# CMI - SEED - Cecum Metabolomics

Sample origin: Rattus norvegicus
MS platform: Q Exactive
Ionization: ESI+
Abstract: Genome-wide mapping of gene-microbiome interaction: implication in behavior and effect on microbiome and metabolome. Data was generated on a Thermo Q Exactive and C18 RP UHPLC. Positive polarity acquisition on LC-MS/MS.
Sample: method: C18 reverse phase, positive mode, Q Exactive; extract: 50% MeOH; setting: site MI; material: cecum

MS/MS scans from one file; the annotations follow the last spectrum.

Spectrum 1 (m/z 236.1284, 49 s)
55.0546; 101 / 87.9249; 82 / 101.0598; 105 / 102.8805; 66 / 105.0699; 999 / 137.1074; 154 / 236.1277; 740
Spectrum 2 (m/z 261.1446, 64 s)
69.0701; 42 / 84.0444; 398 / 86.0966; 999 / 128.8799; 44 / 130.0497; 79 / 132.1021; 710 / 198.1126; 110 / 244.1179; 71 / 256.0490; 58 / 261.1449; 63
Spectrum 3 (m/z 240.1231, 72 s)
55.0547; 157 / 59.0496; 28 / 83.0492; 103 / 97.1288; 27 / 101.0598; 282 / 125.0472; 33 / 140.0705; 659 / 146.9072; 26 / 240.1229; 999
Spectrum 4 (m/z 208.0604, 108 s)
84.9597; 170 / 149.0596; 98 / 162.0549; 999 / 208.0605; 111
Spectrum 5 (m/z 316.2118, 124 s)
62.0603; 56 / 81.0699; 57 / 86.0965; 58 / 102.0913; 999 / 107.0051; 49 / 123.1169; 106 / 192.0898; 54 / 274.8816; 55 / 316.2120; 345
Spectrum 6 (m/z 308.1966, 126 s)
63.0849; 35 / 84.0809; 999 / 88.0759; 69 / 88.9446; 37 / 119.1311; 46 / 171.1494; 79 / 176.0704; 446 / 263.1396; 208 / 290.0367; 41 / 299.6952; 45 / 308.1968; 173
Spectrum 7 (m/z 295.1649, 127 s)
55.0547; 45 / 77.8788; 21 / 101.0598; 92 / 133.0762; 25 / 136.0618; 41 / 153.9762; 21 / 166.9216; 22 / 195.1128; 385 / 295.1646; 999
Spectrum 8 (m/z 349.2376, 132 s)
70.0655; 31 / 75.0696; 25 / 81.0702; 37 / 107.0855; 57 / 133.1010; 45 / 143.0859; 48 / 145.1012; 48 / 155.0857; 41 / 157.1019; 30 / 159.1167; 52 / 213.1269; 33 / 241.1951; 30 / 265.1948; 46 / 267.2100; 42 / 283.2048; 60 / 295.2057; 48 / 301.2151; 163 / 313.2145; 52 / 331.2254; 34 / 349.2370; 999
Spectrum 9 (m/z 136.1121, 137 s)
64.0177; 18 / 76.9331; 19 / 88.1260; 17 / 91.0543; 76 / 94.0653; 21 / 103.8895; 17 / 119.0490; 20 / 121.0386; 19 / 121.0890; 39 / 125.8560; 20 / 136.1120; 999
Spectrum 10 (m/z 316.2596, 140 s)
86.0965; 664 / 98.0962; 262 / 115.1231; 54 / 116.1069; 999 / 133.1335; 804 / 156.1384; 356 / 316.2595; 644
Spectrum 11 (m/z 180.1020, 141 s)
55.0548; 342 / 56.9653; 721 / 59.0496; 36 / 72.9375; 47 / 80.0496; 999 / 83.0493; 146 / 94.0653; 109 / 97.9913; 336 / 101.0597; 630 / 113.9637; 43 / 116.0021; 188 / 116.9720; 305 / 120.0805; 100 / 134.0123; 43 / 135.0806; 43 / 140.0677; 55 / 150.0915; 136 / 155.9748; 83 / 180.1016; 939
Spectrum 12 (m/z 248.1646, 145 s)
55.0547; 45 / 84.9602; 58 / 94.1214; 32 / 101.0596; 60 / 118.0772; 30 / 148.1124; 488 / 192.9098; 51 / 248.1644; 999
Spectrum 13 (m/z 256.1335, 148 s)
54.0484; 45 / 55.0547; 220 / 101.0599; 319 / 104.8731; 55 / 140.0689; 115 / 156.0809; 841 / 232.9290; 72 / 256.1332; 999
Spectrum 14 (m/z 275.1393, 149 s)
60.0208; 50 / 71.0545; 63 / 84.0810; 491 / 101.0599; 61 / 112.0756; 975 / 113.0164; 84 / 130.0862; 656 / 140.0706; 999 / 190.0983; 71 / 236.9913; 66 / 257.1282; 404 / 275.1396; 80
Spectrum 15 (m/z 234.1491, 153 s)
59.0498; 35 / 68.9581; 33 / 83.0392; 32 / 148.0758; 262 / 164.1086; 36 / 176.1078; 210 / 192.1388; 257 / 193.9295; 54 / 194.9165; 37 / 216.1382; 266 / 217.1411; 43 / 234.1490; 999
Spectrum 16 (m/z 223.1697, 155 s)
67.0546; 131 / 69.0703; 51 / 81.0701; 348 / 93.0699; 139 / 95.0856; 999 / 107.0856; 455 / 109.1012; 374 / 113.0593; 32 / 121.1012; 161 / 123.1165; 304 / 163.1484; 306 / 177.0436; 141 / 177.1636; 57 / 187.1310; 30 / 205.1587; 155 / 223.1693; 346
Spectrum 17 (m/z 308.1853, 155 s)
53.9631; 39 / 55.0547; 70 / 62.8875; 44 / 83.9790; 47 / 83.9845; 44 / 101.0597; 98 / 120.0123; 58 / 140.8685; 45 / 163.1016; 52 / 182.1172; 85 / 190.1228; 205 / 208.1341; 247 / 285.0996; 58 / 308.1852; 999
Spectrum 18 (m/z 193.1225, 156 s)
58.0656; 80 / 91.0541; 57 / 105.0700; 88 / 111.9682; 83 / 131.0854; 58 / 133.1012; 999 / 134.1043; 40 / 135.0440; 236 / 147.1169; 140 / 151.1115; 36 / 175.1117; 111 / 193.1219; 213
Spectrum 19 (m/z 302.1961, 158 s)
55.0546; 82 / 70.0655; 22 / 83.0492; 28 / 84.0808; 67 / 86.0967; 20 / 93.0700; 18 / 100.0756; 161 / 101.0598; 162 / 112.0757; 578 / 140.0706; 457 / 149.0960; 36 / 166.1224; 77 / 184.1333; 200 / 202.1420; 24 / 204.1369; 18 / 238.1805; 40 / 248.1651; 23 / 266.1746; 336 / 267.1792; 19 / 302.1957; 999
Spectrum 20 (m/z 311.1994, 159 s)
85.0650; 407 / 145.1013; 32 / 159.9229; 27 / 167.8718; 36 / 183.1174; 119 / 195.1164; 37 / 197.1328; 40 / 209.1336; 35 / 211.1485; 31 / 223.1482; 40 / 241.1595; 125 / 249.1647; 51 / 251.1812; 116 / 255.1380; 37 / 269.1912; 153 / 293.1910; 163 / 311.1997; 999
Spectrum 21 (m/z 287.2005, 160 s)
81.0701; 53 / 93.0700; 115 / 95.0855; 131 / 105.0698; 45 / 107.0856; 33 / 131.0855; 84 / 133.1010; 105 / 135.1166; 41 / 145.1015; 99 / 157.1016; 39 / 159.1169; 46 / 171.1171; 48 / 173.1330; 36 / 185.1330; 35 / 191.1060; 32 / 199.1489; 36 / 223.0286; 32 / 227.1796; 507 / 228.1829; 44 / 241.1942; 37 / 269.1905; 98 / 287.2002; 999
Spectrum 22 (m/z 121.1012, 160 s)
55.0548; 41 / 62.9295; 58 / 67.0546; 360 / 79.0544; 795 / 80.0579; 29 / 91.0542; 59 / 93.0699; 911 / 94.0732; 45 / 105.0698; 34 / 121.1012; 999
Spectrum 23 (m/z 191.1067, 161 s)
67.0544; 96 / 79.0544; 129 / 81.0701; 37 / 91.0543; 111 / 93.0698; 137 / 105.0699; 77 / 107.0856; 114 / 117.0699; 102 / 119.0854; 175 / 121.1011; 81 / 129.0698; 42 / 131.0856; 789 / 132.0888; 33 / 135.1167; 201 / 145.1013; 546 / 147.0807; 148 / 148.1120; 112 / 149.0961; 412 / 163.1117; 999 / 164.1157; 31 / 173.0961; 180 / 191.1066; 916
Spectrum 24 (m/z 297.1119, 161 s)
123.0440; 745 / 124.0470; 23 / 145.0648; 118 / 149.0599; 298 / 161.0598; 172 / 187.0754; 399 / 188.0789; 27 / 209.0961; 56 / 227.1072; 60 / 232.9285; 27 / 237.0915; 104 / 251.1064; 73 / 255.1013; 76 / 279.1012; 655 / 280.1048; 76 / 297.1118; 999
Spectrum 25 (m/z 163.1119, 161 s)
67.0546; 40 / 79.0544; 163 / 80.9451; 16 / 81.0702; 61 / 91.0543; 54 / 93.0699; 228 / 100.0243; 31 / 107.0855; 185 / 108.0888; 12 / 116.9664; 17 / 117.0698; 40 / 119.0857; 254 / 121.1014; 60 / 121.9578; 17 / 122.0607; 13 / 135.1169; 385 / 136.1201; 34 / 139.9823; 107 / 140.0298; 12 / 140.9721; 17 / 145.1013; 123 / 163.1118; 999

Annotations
1 (236.1284): Composition C13H18NO3+; not identified further.
2 (261.1446): Neutral losses: C5H7NO3 (pyroglutamic acid) to 132.1021. Marker ions: 86.0966 leucine/isoleucine immonium. C11H20N2O5, seen as [M+H]+. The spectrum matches gamma-Glutamylleucine, CC(C)CC(NC(=O)CCC(N)C(=O)O)C(=O)O (MSI level 2). Regioisomers cannot be ruled out by MS2.
3 (240.1231): Fragments: 140.0705 C7H10NO2+, 101.0598 C5H9O2+, 55.0547 C4H7+. Composition C12H18NO4+; not identified further.
4 (208.0604): Ion C10H10NO4+, likely [M+H]+ of C10H9NO4; structure open.
5 (316.2118): Main product ions: 123.1169 C9H15+, 102.0913 C5H12NO+, 86.0965 C5H12N+, 81.0699 C6H9+, 62.0603 C2H8NO+. Ion C16H30NO5+, likely [M+H]+ of C16H29NO5; structure open.
Candidates for C16H29NO5 [M+H]+, with the chance of each: 0.10 COC(=O)CCC(=O)OCCN1C(C)(C)CC(O)CC1(C)C | 0.04 CC1(C)CC(OC(=O)CCCC(=O)O)CC(C)(C)N1CCO (in silico) | 0.04 COC(=O)CCC(=O)OC1CC(C)(C)N(CCO)C(C)(C)C1 (in silico) | 0.82 not listed
6 (308.1966): Composition C16H26N3O3+; not identified further.
7 (295.1649): Fragment formulas: 195.1128 C10H15N2O2+, 133.0762 C8H9N2+, 101.0598 C5H9O2+, 55.0547 C4H7+. Composition C15H23N2O4+; not identified further.
8 (349.2376): Formula only (level 4): C21H32O4, [M+H]+.
9 (136.1121): Main product ions: 94.0653 C6H8N+, 91.0543 C7H7+, 64.0177 C4H2N+. Composition C9H14N+; not identified further.
10 (316.2596): C16H34N3O3+ fits the precursor and fragments; [M+H]+ of C16H33N3O3. Structure not assigned.
11 (180.1020): Composition C10H14NO2+; not identified further.
Candidates for C10H14NO2 [M]+, with the chance of each: 0.29 carboxybutylpyridinium, O=C(O)CCCC[n+]1ccccc1 | 0.71 not listed
12 (248.1646): Fragment formulas: 148.1124 C10H14N+, 101.0596 C5H9O2+, 55.0547 C4H7+. Composition C15H22NO2+; not identified further.
13 (256.1335): Ion C16H18NO2+, likely [M]+ of C16H18NO2; structure open.
Candidates for C16H18NO2 [M]+, with the chance of each: 0.18 O=C(O)CCCC[n+]1ccc(-c2ccccc2)cc1 (in silico) | 0.03 O=C(O)CCCC[n+]1cccc(-c2ccccc2)c1 (in silico) | 0.79 not listed
14 (275.1393): Ion C15H19N2O3+, likely [M+H]+ of C15H18N2O3; structure open.
Candidates for C15H18N2O3 [M+H]+, with the chance of each: 0.10 O=C(O)CCCCNCC(=O)c1c[nH]c2ccccc12 (in silico) | 0.90 not listed
15 (234.1491): Fragments: 216.1382 C14H18NO+, 192.1388 C12H18NO+, 148.0758 C9H10NO+. Composition C14H20NO2+; not identified further.
16 (223.1697): Fragment formulas: 163.1484 C12H19+, 123.1165 C9H15+, 109.1012 C8H13+, 107.0856 C8H11+, 95.0856 C7H11+, 81.0701 C6H9+. Composition C14H23O2+; not identified further.
17 (308.1853): Peaks explained: 208.1341 C12H18NO2+, 190.1228 C12H16NO+. Composition C17H26NO4+; not identified further.
18 (193.1225): Main product ions: 147.1169 C11H15+, 135.0440 C8H7O2+, 133.1012 C10H13+. Composition C12H17O2+; not identified further.
19 (302.1961): Ion C15H28NO5+, likely [M+H]+ of C15H27NO5; structure open. Class: Fatty Acyls.
20 (311.1994): Composition C21H27O2+; not identified further.
Candidates, with the chance of each: 0.26 CC(=O)C1CC=C2C3=C(CCC21C)C1(C)CCC(=O)C=C1CC3 as [M+H]+ | 0.09 CC(=O)C1CCC2C3C=CC4=CC(=O)CCC4(C)C3C(O)CC12C as [M+H-H2O]+ | 0.08 12ss-Hydroxy-pregna-4,6-dien-3,20-dion, CC(=O)C1CCC2C3C=CC4=CC(=O)CCC4(C)C3CC(O)C12C as [M+H-H2O]+ | 0.57 not listed
21 (287.2005): Assigned ions: 227.1796 C17H23+, 95.0855 C7H11+, 93.0700 C7H9+. Composition C19H27O2+; not identified further.
22 (121.1012): Composition C9H13+; not identified further.
23 (191.1067): Composition C12H15O2+; not identified further.
24 (297.1119): Assigned ions: 279.1012 C18H15O3+, 187.0754 C12H11O2+, 149.0599 C9H9O2+, 123.0440 C7H7O2+. Composition C18H17O4+; not identified further.
25 (163.1119): Main product ions: 145.1013 C11H13+, 135.1169 C10H15+, 119.0857 C9H11+, 107.0855 C8H11+, 93.0699 C7H9+, 79.0544 C6H7+. Composition C11H15O+; not identified further.
